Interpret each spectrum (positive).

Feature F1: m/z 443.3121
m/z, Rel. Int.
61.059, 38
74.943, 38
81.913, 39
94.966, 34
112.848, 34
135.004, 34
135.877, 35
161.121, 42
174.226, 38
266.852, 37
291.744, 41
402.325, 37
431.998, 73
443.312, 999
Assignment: No annotation. Observed at 21.9 min.

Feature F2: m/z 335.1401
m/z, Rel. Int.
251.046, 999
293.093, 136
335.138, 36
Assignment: C18H24O4P+; most likely C18H23O4P as [M+H]+. No structure assigned. Class: Organic phosphoric acids and derivatives. Observed at 21.9 min.
Fragment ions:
- 251.046 C12H12O4P+ (C6H12 lost)
- 293.093 C15H18O4P+ (C3H6 lost)
- 335.138 C18H24O4P+ (precursor)
Ranked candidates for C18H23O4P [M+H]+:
- 0.06 bis(2-propan-2-ylphenyl) hydrogen phosphate, CC(C)c1ccccc1OP(=O)(O)Oc1ccccc1C(C)C
- 0.06 bis(4-propan-2-ylphenyl) hydrogen phosphate, CC(C)c1ccc(OP(=O)(O)Oc2ccc(C(C)C)cc2)cc1
- 0.06 bis(3-propan-2-ylphenyl) hydrogen phosphate, CC(C)c1cccc(OP(=O)(O)Oc2cccc(C(C)C)c2)c1
- 0.82 none of these

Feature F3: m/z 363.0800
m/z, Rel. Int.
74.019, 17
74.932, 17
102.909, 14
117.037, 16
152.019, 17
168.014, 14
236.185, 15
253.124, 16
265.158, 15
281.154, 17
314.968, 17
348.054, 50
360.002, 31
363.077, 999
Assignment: No confident match or formula. Observed at 22.0 min.

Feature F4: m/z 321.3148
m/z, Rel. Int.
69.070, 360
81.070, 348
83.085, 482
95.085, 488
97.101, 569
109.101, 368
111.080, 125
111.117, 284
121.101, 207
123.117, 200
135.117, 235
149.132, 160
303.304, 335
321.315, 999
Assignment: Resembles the [M+H-H2O]+ spectrum of FA 18:1 (m/z 265.2526); the precursor differs by +C4H8. That gives C22H41O+. Reads as C4H8 more (longer chain). Observed at 22.2 min.
Fragment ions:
- 69.070 C5H9+
- 81.070 C6H9+
- 83.085 C6H11+
- 95.085 C7H11+
- 97.101 C7H13+
- 109.101 C8H13+
- 111.080 C7H11O+
- 111.117 C8H15+
- 121.101 C9H13+
- 123.117 C9H15+
- 135.117 C10H15+
- 149.132 C11H17+
- 303.304 C22H39+ (H2O lost)
- 321.315 C22H41O+ (precursor)

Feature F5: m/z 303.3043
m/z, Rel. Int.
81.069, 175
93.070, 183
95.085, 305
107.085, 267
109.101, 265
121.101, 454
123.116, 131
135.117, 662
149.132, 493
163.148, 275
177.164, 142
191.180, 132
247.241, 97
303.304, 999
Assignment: The ion is C22H39+. Observed at 22.2 min.
Fragment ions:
- 81.069 C6H9+
- 93.070 C7H9+
- 95.085 C7H11+
- 107.085 C8H11+
- 109.101 C8H13+
- 121.101 C9H13+
- 123.116 C9H15+
- 135.117 C10H15+
- 149.132 C11H17+
- 163.148 C12H19+
- 177.164 C13H21+
- 191.180 C14H23+
- 247.241 C18H31+ (C4H8 lost)
- 303.304 C22H39+ (precursor)
Ranked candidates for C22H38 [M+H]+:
- 0.11 CCC=CCC=CCC=CCC=CCCCCCCCCC (in silico)
- 0.89 none of these

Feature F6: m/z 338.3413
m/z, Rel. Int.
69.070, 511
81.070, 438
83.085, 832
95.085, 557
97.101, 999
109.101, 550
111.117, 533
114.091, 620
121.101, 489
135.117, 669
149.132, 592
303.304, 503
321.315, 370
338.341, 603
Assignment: FA 22:1 amide, C22H43NO, [M+H]+ (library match). The chain is known only by its carbons and double bonds. Belongs to fatty acid amide. Observed at 22.2 min.
Fragment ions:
- 69.070 C5H9+
- 81.070 C6H9+
- 83.085 C6H11+
- 95.085 C7H11+
- 97.101 C7H13+
- 109.101 C8H13+
- 111.117 C8H15+
- 114.091 C6H12NO+
- 121.101 C9H13+
- 135.117 C10H15+
- 149.132 C11H17+
- 303.304 C22H39+ (H2O + NH3 lost)
- 321.315 C22H41O+ (NH3 lost)
- 338.341 C22H44NO+ (precursor)

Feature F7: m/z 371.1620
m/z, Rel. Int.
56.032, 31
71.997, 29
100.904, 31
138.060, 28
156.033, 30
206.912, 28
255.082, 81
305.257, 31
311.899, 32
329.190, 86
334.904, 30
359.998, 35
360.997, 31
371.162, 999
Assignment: Unassigned. Observed at 22.5 min.

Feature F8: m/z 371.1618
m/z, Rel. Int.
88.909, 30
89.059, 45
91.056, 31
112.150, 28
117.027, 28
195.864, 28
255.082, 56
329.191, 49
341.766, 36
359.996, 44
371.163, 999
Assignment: Unassigned. Observed at 22.5 min.

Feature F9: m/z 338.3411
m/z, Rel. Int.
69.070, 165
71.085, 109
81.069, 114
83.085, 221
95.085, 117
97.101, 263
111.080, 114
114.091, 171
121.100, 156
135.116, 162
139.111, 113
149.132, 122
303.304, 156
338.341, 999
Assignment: Tentative: FA 22:1 amide (C22H43NO, [M+H]+). Compound class: fatty acid amide. Observed at 22.7 min.
Fragment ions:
- 69.070 C5H9+
- 71.085 C5H11+
- 81.069 C6H9+
- 83.085 C6H11+
- 95.085 C7H11+
- 97.101 C7H13+
- 111.080 C7H11O+
- 114.091 C6H12NO+
- 121.100 C9H13+
- 135.116 C10H15+
- 139.111 C9H15O+
- 149.132 C11H17+
- 303.304 C22H39+ (H2O + NH3 lost)
- 338.341 C22H44NO+ (precursor)

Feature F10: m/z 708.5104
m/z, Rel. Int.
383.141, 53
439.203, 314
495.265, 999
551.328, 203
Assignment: No confident match or formula. Observed at 22.9 min.

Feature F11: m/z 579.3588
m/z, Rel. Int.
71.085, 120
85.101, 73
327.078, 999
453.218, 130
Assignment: C36H52O4P+; most likely C36H51O4P as [M+H]+. No structure assigned. Class: Organic phosphoric acids and derivatives. Observed at 24.0 min.
Fragment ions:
- 71.085 C5H11+
- 85.101 C6H13+
- 327.078 C18H16O4P+
- 453.218 C27H34O4P+
Ranked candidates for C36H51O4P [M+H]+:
- 0.05 bis(4-nonylphenyl) phenyl phosphate, CCCCCCCCCc1ccc(OP(=O)(Oc2ccccc2)Oc2ccc(CCCCCCCCC)cc2)cc1
- 0.05 bis(2-nonylphenyl) phenyl phosphate, CCCCCCCCCc1ccccc1OP(=O)(Oc1ccccc1)Oc1ccccc1CCCCCCCCC
- 0.90 none of these

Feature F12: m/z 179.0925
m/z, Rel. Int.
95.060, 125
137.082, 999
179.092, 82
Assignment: The ion is C8H11N4O+. Observed at 25.1 min.
Fragment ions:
- 95.060 C5H7N2+ (C3H4N2O lost)
- 137.082 C6H9N4+ (C2H2O lost)
- 179.092 C8H11N4O+ (precursor)

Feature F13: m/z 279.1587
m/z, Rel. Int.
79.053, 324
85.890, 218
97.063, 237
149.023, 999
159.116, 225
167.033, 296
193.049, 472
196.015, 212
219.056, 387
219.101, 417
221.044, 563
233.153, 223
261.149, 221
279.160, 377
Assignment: The ion is C16H23O4+. Class: Benzene and substituted derivatives. Observed at 26.6 min.
Fragment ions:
- 79.053 C6H7+
- 149.023 C8H5O3+
- 159.116 C12H15+
- 167.033 C8H7O4+
- 193.049 C10H9O4+ (C6H14 lost)
- 219.101 C13H15O3+ (C3H8O lost)
- 233.153 C15H21O2+ (CH2O2 lost)
- 261.149 C16H21O3+ (H2O lost)
- 279.160 C16H23O4+ (precursor)
Ranked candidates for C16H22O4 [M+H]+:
- 0.15 Octyl hydrogen phthalate, CCCCCCCCOC(=O)c1ccccc1C(=O)O
- 0.05 Diisobutyl phthalate, CC(C)COC(=O)c1ccccc1C(=O)OCC(C)C
- 0.04 MEHP, CCCCC(CC)COC(=O)c1ccccc1C(=O)O
- 0.76 none of these

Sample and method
Source given for the study: environmental samples
Acquired on: Q Exactive
Preparation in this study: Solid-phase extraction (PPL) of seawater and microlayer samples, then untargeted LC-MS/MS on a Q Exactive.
Material: dissolved organic matter
Setting: seaspray mesocosm
Extract: solid-phase extraction (PPL)
Title: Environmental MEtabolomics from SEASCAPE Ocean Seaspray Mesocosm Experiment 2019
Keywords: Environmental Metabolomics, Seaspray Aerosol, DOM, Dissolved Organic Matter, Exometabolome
